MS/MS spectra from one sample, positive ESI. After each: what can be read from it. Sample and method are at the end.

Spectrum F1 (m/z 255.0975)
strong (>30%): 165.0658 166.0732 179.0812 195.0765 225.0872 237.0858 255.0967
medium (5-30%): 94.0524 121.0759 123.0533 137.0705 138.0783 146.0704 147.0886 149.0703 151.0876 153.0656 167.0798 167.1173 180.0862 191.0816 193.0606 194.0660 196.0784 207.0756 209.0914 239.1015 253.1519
Composition C11H15N2O5+; not identified further. (p = 0.91). RT 0.4 min.
Annotated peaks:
  255.0967 C11H15N2O5+ precursor
  237.0858 C11H13N2O4+ (loss of H2O)
  225.0872 C10H13N2O4+ (loss of CH2O)
  209.0914 C10H13N2O3+ (loss of CH2O2)
  207.0756 C10H11N2O3+ (loss of CH4O2)
  195.0765 C9H11N2O3+ (loss of C2H4O2)
  193.0606 C9H9N2O3+ (loss of C2H6O2)
  191.0816 C10H11N2O2+ (loss of CH2O2 + H2O)
  179.0812 C9H11N2O2+ (loss of C2H4O3)
  167.1173 C9H15N2O+ (loss of C2O4)
  166.0732 C8H10N2O2+•
  165.0658 C8H9N2O2+ (loss of C3H6O3)
  153.0656 C7H9N2O2+
  151.0876 C8H11N2O+
  149.0703 C8H9N2O+
  138.0783 C7H10N2O+•
  137.0705 C7H9N2O+
  121.0759 C7H9N2+
  94.0524 C5H6N2+•

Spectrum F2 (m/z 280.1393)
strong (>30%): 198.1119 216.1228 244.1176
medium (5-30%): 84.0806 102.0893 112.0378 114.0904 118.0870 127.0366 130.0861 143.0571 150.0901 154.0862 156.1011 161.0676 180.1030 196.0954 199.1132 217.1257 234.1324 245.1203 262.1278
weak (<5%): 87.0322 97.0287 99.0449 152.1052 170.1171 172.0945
Likely formula C11H21NO7 ([M+H]+, ion C11H22NO7+). Likely class: Carboxylic acids and derivatives. (p = 0.99). RT 0.4 min.
Annotated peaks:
  262.1278 C11H20NO6+ (loss of H2O)
  244.1176 C11H18NO5+ (loss of 2 H2O)
  234.1324 C10H20NO5+ (loss of CH2O2)
  216.1228 C10H18NO4+ (loss of CH2O2 + H2O)
  198.1119 C10H16NO3+ (loss of CH6O4)
  196.0954 C10H14NO3+ (loss of CH8O4)
  180.1030 C10H14NO2+
  156.1011 C8H14NO2+
  154.0862 C8H12NO2+
  150.0901 C9H12NO+
  130.0861 C6H12NO2+
  118.0870 C5H12NO2+
  114.0904 C6H12NO+
  97.0287 C5H5O2+
  84.0806 C5H10N+
Chance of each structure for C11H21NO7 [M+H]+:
  CC(C)C(NCC(=O)C(O)C(O)C(O)CO)C(=O)O (22%)
  N-(1-Deoxy-1-fructosyl)valine, CC(C)C(NCC1(O)OC(CO)C(O)C1O)C(=O)O (20%)
  N-(1-deoxy-fructopyranos-1-yl)-valine betaine, CC(C)C(NCC1(O)OCC(O)C(O)C1O)C(=O)O (19%)
  CC(C)C(NC(C=O)C(O)C(O)C(O)CO)C(=O)O (8%)
  something else (31%)

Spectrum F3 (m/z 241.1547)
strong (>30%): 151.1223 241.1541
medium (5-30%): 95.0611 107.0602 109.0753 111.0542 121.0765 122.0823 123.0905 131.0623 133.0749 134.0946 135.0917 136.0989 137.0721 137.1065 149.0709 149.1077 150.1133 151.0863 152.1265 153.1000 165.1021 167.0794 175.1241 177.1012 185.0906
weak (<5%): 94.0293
Likely formula C12H20N2O3 ([M+H]+, ion C12H21N2O3+). (p = 0.90). RT 0.5 min.
Annotated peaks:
  241.1541 C12H21N2O3+ precursor
  185.0906 C8H13N2O3+ (loss of C4H8)
  177.1012 C10H13N2O+ (loss of C2H8O2)
  175.1241 C11H15N2+ (loss of CH6O3)
  165.1021 C9H13N2O+ (loss of C3H8O2)
  151.1223 C9H15N2+ (loss of C3H6O3)
  151.0863 C8H11N2O+ (loss of C4H10O2)
  150.1133 C6H16NO3+ (loss of C6H5N)
  149.1077 C9H13N2+ (loss of C3H8O3)
  137.1065 C8H13N2+
  137.0721 C7H9N2O+
  136.0989 C8H12N2+•
  135.0917 C8H11N2+
  123.0905 C7H11N2+
  122.0823 C4H12NO3+
  121.0765 C7H9N2+
  111.0542 C5H7N2O+
  109.0753 C6H9N2+
  107.0602 C6H7N2+
  95.0611 C5H7N2+
  94.0293 C5H4NO+

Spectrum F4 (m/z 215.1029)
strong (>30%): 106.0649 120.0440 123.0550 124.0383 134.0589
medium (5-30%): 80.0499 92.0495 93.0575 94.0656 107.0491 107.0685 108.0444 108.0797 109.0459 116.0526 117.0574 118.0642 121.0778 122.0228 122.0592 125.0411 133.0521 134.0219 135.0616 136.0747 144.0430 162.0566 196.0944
Likely formula C9H14N2O4 ([M+H]+, ion C9H15N2O4+). (p = 0.99). RT 0.6 min.
Annotated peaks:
  136.0747 C8H10NO+ (loss of CH5NO3)
  134.0589 C8H8NO+ (loss of CH7NO3)
  133.0521 C8H7NO+•
  124.0383 C6H6NO2+ (loss of C3H9NO2)
  123.0550 C6H7N2O+ (loss of C3H8O3)
  122.0592 C7H8NO+ (loss of C2H7NO3)
  122.0228 C6H4NO2+ (loss of C3H11NO2)
  120.0440 C7H6NO+ (loss of C2H9NO3)
  118.0642 C8H8N+ (loss of CH7NO4)
  117.0574 C8H7N+•
  108.0797 C7H10N+
  108.0444 C6H6NO+
  107.0491 C7H7O+
  106.0649 C7H8N+
  94.0656 C6H8N+
  92.0495 C6H6N+
  80.0499 C5H6N+

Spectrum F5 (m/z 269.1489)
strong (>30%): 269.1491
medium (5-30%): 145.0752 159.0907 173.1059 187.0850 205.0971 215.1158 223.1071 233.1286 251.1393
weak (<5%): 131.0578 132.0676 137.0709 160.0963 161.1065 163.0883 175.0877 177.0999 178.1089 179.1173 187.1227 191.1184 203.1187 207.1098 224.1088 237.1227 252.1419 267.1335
Likely formula C13H20N2O4 ([M+H]+, ion C13H21N2O4+). (p = 0.88). RT 0.6 min.
Annotated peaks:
  269.1491 C13H21N2O4+ precursor
  251.1393 C13H19N2O3+ (loss of H2O)
  237.1227 C12H17N2O3+ (loss of CH4O)
  233.1286 C13H17N2O2+ (loss of 2 H2O)
  223.1071 C11H15N2O3+ (loss of C2H6O)
  205.0971 C11H13N2O2+ (loss of C2H8O2)
  203.1187 C12H15N2O+ (loss of CH6O3)
  191.1184 C11H15N2O+ (loss of C2H6O3)
  187.1227 C12H15N2+ (loss of CH6O4)
  187.0850 C11H11N2O+ (loss of C2H10O3)
  179.1173 C10H15N2O+ (loss of C3H6O3)
  178.1089 C10H14N2O+•
  175.0877 C10H11N2O+ (loss of C3H10O3)
  173.1059 C11H13N2+ (loss of C2H8O4)
  161.1065 C10H13N2+
  159.0907 C10H11N2+
  145.0752 C9H9N2+
  137.0709 C7H9N2O+
  132.0676 C8H8N2+•

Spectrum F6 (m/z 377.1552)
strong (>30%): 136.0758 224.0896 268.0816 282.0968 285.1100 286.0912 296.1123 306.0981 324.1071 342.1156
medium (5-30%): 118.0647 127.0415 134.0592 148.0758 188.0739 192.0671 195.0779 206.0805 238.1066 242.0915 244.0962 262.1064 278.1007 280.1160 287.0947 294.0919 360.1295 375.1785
Likely formula C15H24N2O9 ([M+H]+, ion C15H25N2O9+). (p = 0.84). RT 0.7 min.
Annotated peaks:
  360.1295 C15H22NO9+ (loss of NH3)
  342.1156 C15H20NO8+ (loss of H2O + NH3)
  324.1071 C15H18NO7+ (loss of 2 H2O + NH3)
  306.0981 C15H16NO6+ (loss of H9NO3)
  296.1123 C14H18NO6+ (loss of CH7NO3)
  286.0912 C12H16NO7+ (loss of C3H9NO2)
  285.1100 C12H17N2O6+ (loss of C3H8O3)
  282.0968 C13H16NO6+ (loss of C2H9NO3)
  280.1160 C14H18NO5+ (loss of CH7NO4)
  278.1007 C14H16NO5+ (loss of CH9NO4)
  268.0816 C12H14NO6+
  262.1064 C14H16NO4+
  244.0962 C14H14NO3+
  238.1066 C12H16NO4+
  206.0805 C11H12NO3+
  192.0671 C13H8N2+•
  148.0758 C9H10NO+
  136.0758 C8H10NO+
  134.0592 C8H8NO+
  127.0415 C9H5N+•
  118.0647 C8H8N+

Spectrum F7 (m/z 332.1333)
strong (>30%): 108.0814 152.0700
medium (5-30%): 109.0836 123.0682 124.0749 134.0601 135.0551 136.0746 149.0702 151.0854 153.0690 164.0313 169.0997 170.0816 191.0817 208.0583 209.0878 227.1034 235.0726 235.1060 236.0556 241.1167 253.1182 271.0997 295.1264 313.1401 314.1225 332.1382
Likely formula C14H21NO8 ([M+H]+, ion C14H22NO8+). (p = 0.97). RT 0.7 min.
Annotated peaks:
  314.1225 C14H20NO7+ (loss of H2O)
  236.0556 C11H10NO5+ (loss of C3H12O3)
  170.0816 C8H12NO3+
  153.0690 C12H9+
  152.0700 C8H10NO2+
  136.0746 C8H10NO+
  134.0601 C8H8NO+
  124.0749 C7H10NO+
  108.0814 C7H10N+
Chance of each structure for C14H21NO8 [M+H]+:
  Cc1ncc(COCC2OC(O)C(O)C(O)C2O)c(CO)c1O (7%)
  Pyridoxine + O-Hex, Cc1ncc(COC2OC(CO)C(O)C(O)C2O)c(CO)c1O (4%)
  something else (89%)

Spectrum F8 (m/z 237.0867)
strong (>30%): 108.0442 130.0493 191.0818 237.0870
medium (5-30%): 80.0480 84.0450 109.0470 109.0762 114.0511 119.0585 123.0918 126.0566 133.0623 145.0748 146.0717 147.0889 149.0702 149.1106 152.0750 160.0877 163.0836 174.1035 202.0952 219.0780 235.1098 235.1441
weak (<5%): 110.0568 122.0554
Likely formula C11H12N2O4 ([M+H]+, ion C11H13N2O4+). (p = 0.83). RT 0.7 min.
Annotated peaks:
  237.0870 C11H13N2O4+ precursor
  191.0818 C10H11N2O2+ (loss of CH2O2)
  149.0702 C8H9N2O+ (loss of C3H4O3)
  146.0717 C10H10O+•
  145.0748 C9H9N2+ (loss of C2H4O4)
  130.0493 C5H8NO3+
  123.0918 C7H11N2+
  109.0762 C6H9N2+
  108.0442 C6H6NO+
  84.0450 C4H6NO+

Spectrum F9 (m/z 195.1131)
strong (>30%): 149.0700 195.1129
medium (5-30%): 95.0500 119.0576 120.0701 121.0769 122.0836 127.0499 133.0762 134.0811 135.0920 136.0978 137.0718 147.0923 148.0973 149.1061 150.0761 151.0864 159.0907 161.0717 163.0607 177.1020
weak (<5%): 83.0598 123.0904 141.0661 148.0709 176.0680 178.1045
Likely formula C10H14N2O2 ([M+H]+, ion C10H15N2O2+). (p = 0.75). RT 0.7 min.
Annotated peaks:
  195.1129 C10H15N2O2+ precursor
  177.1020 C10H13N2O+ (loss of H2O)
  161.0717 C9H9N2O+ (loss of CH6O)
  159.0907 C10H11N2+ (loss of 2 H2O)
  151.0864 C8H11N2O+ (loss of C2H4O)
  149.1061 C9H13N2+ (loss of CH2O2)
  149.0700 C8H9N2O+ (loss of C2H6O)
  147.0923 C9H11N2+ (loss of CH4O2)
  141.0661 C6H9N2O2+ (loss of C4H6)
  137.0718 C7H9N2O+ (loss of C3H6O)
  135.0920 C8H11N2+ (loss of C2H4O2)
  133.0762 C8H9N2+ (loss of C2H6O2)
  127.0499 C5H7N2O2+ (loss of C5H8)
  123.0904 C7H11N2+ (loss of C3H4O2)
  122.0836 C7H10N2+•
  121.0769 C7H9N2+ (loss of C3H6O2)
  95.0500 C6H7O+
  83.0598 C4H7N2+

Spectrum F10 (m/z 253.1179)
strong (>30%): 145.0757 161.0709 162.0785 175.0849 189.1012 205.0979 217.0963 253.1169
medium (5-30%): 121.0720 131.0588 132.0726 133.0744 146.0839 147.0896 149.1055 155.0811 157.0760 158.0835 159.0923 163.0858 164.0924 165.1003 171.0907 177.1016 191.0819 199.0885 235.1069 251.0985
Composition C12H17N2O4+; not identified further. (p = 1.00). RT 0.7 min.
Annotated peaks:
  253.1169 C12H17N2O4+ precursor
  235.1069 C12H15N2O3+ (loss of H2O)
  217.0963 C12H13N2O2+ (loss of 2 H2O)
  205.0979 C11H13N2O2+ (loss of CH4O2)
  191.0819 C10H11N2O2+ (loss of C2H6O2)
  189.1012 C11H13N2O+ (loss of CH2O2 + H2O)
  177.1016 C10H13N2O+ (loss of C2H4O3)
  171.0907 C11H11N2+ (loss of CH6O4)
  164.0924 C6H14NO4+ (loss of C6H3N)
  163.0858 C9H11N2O+ (loss of C3H6O3)
  162.0785 C9H10N2O+•
  161.0709 C9H9N2O+ (loss of C3H8O3)
  159.0923 C10H11N2+ (loss of C2H6O4)
  158.0835 C10H10N2+•
  157.0760 C10H9N2+ (loss of C2H8O4)
  155.0811 C7H11N2O2+ (loss of C5H6O2)
  146.0839 C9H10N2+•
  145.0757 C9H9N2+

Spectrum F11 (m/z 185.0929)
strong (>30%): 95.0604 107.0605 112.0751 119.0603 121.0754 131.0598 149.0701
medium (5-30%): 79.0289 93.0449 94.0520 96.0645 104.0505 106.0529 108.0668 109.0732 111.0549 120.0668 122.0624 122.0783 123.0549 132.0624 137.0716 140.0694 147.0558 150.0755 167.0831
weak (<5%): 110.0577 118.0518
Likely formula C8H12N2O3 ([M+H]+, ion C8H13N2O3+). Likely class: Diazines. (p = 0.98). RT 0.8 min.
Annotated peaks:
  149.0701 C8H9N2O+ (loss of 2 H2O)
  140.0694 C7H10NO2+ (loss of CH3NO)
  137.0716 C7H9N2O+ (loss of CH4O2)
  131.0598 C8H7N2+ (loss of 3 H2O)
  123.0549 C6H7N2O+ (loss of C2H6O2)
  121.0754 C7H9N2+ (loss of CH2O2 + H2O)
  119.0603 C7H7N2+ (loss of CH6O3)
  112.0751 C6H10NO+ (loss of C2H3NO2)
  111.0549 C5H7N2O+ (loss of C3H6O2)
  107.0605 C6H7N2+ (loss of C2H6O3)
  106.0529 C6H6N2+•
  104.0505 C7H6N+ (loss of CH7NO3)
  95.0604 C5H7N2+ (loss of C3H6O3)
  94.0520 C5H6N2+•
  93.0449 C5H5N2+ (loss of C3H8O3)
  79.0289 C4H3N2+
Chance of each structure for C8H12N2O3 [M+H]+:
  4-pyrazin-2-ylbutane-1,2,3-triol, OCC(O)C(O)Cc1cnccn1 (49%)
  3-[3-(hydroxymethyl)pyrazin-2-yl]propane-1,2-diol, OCc1nccnc1CC(O)CO (4%)
  something else (47%)

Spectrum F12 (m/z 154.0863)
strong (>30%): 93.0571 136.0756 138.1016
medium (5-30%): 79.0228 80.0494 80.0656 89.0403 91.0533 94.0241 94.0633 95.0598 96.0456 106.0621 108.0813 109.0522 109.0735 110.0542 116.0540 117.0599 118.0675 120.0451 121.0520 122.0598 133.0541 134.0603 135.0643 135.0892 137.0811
Likely formula C8H11NO2 ([M+H]+, ion C8H12NO2+). (p = 0.91). RT 0.8 min.
Annotated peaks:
  136.0756 C8H10NO+ (loss of H2O)
  122.0598 C7H8NO+ (loss of CH4O)
  121.0520 C7H7NO+•
  120.0451 C7H6NO+ (loss of CH6O)
  109.0522 C6H7NO+•
  108.0813 C7H10N+ (loss of CH2O2)
  93.0571 C6H7N+•
  91.0533 C7H7+ (loss of CH5NO2)
  80.0494 C5H6N+ (loss of C3H6O2)

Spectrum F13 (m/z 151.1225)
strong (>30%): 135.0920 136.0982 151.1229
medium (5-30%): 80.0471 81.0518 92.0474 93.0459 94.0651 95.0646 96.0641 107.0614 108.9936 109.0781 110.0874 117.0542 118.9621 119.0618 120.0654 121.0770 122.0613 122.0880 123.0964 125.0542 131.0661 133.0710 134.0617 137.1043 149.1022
Likely formula C9H14N2 ([M+H]+, ion C9H15N2+). (p = 0.93). RT 0.9 min.
Annotated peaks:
  151.1229 C9H15N2+ precursor
  136.0982 C8H12N2+•
  135.0920 C8H11N2+ (loss of CH4)
  121.0770 C7H9N2+ (loss of C2H6)
  107.0614 C6H7N2+ (loss of C3H8)
  94.0651 C6H8N+ (loss of C3H7N)
  93.0459 C5H5N2+ (loss of C4H10)
Chance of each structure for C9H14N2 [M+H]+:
  Diethylmethyl pyrazine, CCc1ncc(C)nc1CC (32%)
  2,5-diethyl-3-methylpyrazine, CCc1cnc(CC)c(C)n1 (19%)
  3,5-diethyl-2-methylpyrazine, CCc1cnc(C)c(CC)n1 (7%)
  something else (42%)

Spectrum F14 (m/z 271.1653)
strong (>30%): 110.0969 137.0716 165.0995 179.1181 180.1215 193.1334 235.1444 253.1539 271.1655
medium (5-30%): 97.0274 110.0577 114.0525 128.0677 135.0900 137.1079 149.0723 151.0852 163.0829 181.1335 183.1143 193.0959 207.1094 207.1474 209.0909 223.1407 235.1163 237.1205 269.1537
Tentative composition C13H23N2O4+. (p = 0.53). RT 1.0 min.
Annotated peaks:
  271.1655 C13H23N2O4+ precursor
  253.1539 C13H21N2O3+ (loss of H2O)
  235.1444 C13H19N2O2+ (loss of 2 H2O)
  209.0909 C10H13N2O3+ (loss of C3H10O)
  193.1334 C11H17N2O+ (loss of C2H6O3)
  193.0959 C10H13N2O2+ (loss of C3H10O2)
  181.1335 C10H17N2O+ (loss of C3H6O3)
  179.1181 C10H15N2O+ (loss of C3H8O3)
  137.1079 C8H13N2+
  137.0716 C7H9N2O+
  110.0969 C7H12N+
  97.0274 C5H5O2+

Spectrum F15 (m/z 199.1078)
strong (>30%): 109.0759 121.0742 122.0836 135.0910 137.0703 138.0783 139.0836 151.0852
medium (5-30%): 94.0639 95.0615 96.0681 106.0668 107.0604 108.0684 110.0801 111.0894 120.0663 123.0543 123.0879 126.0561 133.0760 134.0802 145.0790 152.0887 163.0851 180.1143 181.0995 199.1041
Likely formula C9H14N2O3 ([M+H]+, ion C9H15N2O3+). (p = 0.99). RT 1.0 min.
Annotated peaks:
  138.0783 C7H10N2O+•
  137.0703 C7H9N2O+ (loss of C2H6O2)
  135.0910 C8H11N2+ (loss of CH2O2 + H2O)
  133.0760 C8H9N2+ (loss of CH6O3)
  126.0561 C6H8NO2+ (loss of C3H7NO)
  123.0543 C6H7N2O+ (loss of C3H8O2)
  122.0836 C7H10N2+•
  120.0663 C4H10NO3+ (loss of C5H5N)
  109.0759 C6H9N2+ (loss of C3H6O3)
  107.0604 C6H7N2+ (loss of C3H8O3)
  95.0615 C5H7N2+
  94.0639 C6H8N+

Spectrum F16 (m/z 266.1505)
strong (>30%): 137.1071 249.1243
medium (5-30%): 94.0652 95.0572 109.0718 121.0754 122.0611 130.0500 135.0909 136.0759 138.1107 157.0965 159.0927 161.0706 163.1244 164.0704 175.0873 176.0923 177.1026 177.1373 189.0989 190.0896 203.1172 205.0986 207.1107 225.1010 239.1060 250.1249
Tentative composition C13H20N3O3+. (p = 0.54). RT 1.1 min.
Annotated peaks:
  249.1243 C13H17N2O3+ (loss of NH3)
  205.0986 C11H13N2O2+ (loss of C2H7NO)
  203.1172 C12H15N2O+ (loss of CH5NO2)
  177.1373 C11H17N2+ (loss of C2H3NO3)
  177.1026 C10H13N2O+ (loss of C3H7NO2)
  175.0873 C10H11N2O+ (loss of C3H9NO2)
  164.0704 C9H10NO2+
  161.0706 C9H9N2O+
  159.0927 C10H11N2+
  157.0965 C7H13N2O2+
  137.1071 C8H13N2+
  136.0759 C8H10NO+
  135.0909 C8H11N2+
  130.0500 C5H8NO3+
  122.0611 C7H8NO+
  121.0754 C7H9N2+
  94.0652 C6H8N+

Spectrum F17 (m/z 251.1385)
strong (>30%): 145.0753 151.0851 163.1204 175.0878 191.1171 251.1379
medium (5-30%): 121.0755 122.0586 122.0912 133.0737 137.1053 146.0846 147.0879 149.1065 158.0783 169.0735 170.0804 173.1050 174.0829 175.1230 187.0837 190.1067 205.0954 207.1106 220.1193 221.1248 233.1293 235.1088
Likely formula C13H18N2O3 ([M+H]+, ion C13H19N2O3+). (p = 0.80). RT 1.2 min.
Annotated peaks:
  251.1379 C13H19N2O3+ precursor
  235.1088 C12H15N2O3+ (loss of CH4)
  233.1293 C13H17N2O2+ (loss of H2O)
  220.1193 C12H16N2O2+•
  191.1171 C11H15N2O+ (loss of C2H4O2)
  175.1230 C11H15N2+ (loss of C2H4O3)
  175.0878 C10H11N2O+ (loss of C3H8O2)
  170.0804 C8H12NO3+ (loss of C5H7N)
  169.0735 C8H11NO3+•
  149.1065 C9H13N2+
  146.0846 C9H10N2+•
  145.0753 C9H9N2+
  121.0755 C7H9N2+

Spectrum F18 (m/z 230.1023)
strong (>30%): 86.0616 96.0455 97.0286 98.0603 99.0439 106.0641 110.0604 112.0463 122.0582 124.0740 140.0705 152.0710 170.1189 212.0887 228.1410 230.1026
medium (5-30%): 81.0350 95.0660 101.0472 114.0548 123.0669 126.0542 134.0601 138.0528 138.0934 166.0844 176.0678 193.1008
Composition C10H16NO5+; not identified further. (p = 0.95). RT 1.2 min.
Annotated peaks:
  230.1026 C10H16NO5+ precursor
  152.0710 C8H10NO2+ (loss of C2H6O3)
  140.0705 C7H10NO2+ (loss of C3H6O3)
  134.0601 C8H8NO+ (loss of C2H8O4)
  126.0542 C6H8NO2+
  123.0669 C7H9NO+•
  114.0548 C5H8NO2+
  110.0604 C6H8NO+
  106.0641 C7H8N+
  99.0439 C5H7O2+
  98.0603 C5H8NO+
  97.0286 C5H5O2+
  96.0455 C5H6NO+

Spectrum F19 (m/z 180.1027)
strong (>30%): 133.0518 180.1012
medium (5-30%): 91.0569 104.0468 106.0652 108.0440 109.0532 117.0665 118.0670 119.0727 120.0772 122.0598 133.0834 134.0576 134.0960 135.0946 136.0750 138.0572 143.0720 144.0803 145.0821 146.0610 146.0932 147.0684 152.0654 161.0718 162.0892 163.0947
Likely formula C10H13NO2 ([M+H]+, ion C10H14NO2+). (p = 0.91). RT 1.2 min.
Annotated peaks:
  180.1012 C10H14NO2+ precursor
  147.0684 C9H9NO+•
  146.0610 C9H8NO+ (loss of CH6O)
  144.0803 C10H10N+ (loss of 2 H2O)
  143.0720 C10H9N+•
  136.0750 C8H10NO+ (loss of C2H4O)
  134.0960 C9H12N+ (loss of CH2O2)
  133.0518 C8H7NO+•
  122.0598 C7H8NO+ (loss of C3H6O)
  119.0727 C8H9N+•
  109.0532 C6H7NO+•
  108.0440 C6H6NO+ (loss of C4H8O)
  106.0652 C7H8N+ (loss of C3H6O2)

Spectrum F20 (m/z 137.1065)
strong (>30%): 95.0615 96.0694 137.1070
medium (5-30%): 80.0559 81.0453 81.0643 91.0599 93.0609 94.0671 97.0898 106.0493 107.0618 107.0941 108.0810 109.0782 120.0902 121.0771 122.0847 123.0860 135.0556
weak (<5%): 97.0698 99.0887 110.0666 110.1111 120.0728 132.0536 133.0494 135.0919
Composition C8H13N2+; not identified further. May be an in-source fragment. (p = 0.94). RT 1.3 min.
Annotated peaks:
  137.1070 C8H13N2+ precursor
  122.0847 C7H10N2+•
  121.0771 C7H9N2+ (loss of CH4)
  108.0810 C7H10N+ (loss of CH3N)
  95.0615 C5H7N2+ (loss of C3H6)
  81.0453 C4H5N2+ (loss of C4H8)

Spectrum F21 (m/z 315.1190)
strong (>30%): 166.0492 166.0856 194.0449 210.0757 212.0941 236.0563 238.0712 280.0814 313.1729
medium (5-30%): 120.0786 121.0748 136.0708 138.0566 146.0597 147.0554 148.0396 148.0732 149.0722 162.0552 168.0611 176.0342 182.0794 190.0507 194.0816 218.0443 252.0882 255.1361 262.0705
Composition C13H19N2O7+; not identified further. (p = 0.94). RT 1.3 min.
Annotated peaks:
  280.0814 C13H14NO6+ (loss of H2O + NH3)
  262.0705 C13H12NO5+ (loss of 2 H2O + NH3)
  252.0882 C12H14NO5+ (loss of CH5NO2)
  238.0712 C11H12NO5+ (loss of C2H7NO2)
  236.0563 C11H10NO5+ (loss of C2H9NO2)
  218.0443 C11H8NO4+ (loss of C2H11NO3)
  210.0757 C10H12NO4+
  194.0816 C10H12NO3+
  194.0449 C9H8NO4+
  190.0507 C10H8NO3+
  166.0856 C9H12NO2+
  166.0492 C8H8NO3+
  162.0552 C9H8NO2+
  148.0396 C8H6NO2+
  147.0554 C8H7N2O+
  146.0597 C9H8NO+
  121.0748 C7H9N2+

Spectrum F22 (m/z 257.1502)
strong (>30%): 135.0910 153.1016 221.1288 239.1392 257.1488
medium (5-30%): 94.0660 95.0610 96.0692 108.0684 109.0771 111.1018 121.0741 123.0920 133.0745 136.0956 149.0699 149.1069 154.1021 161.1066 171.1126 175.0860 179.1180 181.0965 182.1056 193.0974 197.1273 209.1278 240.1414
Tentative composition C12H21N2O4+. (p = 0.64). RT 1.3 min.
Annotated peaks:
  257.1488 C12H21N2O4+ precursor
  239.1392 C12H19N2O3+ (loss of H2O)
  221.1288 C12H17N2O2+ (loss of 2 H2O)
  209.1278 C11H17N2O2+ (loss of CH4O2)
  197.1273 C10H17N2O2+ (loss of C2H4O2)
  193.0974 C10H13N2O2+ (loss of C2H8O2)
  182.1056 C9H14N2O2+•
  181.0965 C9H13N2O2+ (loss of C3H8O2)
  179.1180 C10H15N2O+ (loss of C2H6O3)
  175.0860 C10H11N2O+ (loss of C2H10O3)
  171.1126 C8H15N2O2+ (loss of C4H6O2)
  161.1066 C10H13N2+ (loss of C2H8O4)
  153.1016 C8H13N2O+
  149.1069 C9H13N2+
  135.0910 C8H11N2+
  123.0920 C7H11N2+
  109.0771 C6H9N2+
  108.0684 C6H8N2+•
  95.0610 C5H7N2+
  94.0660 C6H8N+
Chance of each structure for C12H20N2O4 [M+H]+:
  4-[5-(3,4-dihydroxybutyl)pyrazin-2-yl]butane-1,2-diol, OCC(O)CCc1cnc(CCC(O)CO)cn1 (12%)
  something else (88%)

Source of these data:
Organism or sample type: Solanum tuberosum
Mass spectrometer: maXis Impact
Preparation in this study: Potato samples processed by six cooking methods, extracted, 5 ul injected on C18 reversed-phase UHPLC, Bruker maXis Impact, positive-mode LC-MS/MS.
Flesh color: Purple
Treatment: Chips
Material: potato tuber
Method: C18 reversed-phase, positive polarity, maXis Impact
Strain: All Blue
Title: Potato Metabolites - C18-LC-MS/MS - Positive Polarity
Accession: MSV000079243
